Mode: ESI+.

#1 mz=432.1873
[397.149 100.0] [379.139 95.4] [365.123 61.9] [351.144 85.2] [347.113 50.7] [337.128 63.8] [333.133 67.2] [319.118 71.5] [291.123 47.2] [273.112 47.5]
Fragments: 397.149 C19H25O9+, 379.139 C19H23O8+, 351.144 C18H23O7+, 319.118 C17H19O6+. C19H30NO10+; most likely C19H26O10 as [M+NH4]+. No structure assigned. Elutes at 4.7 min.

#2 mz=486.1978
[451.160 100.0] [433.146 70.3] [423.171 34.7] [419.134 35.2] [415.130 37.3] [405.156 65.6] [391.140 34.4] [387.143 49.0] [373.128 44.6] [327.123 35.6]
Peaks explained: 451.160 C22H27O10+, 405.156 C21H25O8+, 373.128 C20H21O7+. Composition C22H32NO11+; not identified further. Elutes at 4.7 min.

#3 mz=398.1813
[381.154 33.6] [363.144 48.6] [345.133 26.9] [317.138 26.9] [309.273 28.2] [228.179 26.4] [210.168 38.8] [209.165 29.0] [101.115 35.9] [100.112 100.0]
Composition C19H28NO8+; not identified further. Elutes at 4.7 min.

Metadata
Source given for the study: Ocean Environmental Samples
Mass spectrometer: Q Exactive
Sample: method: Q Exactive
Study: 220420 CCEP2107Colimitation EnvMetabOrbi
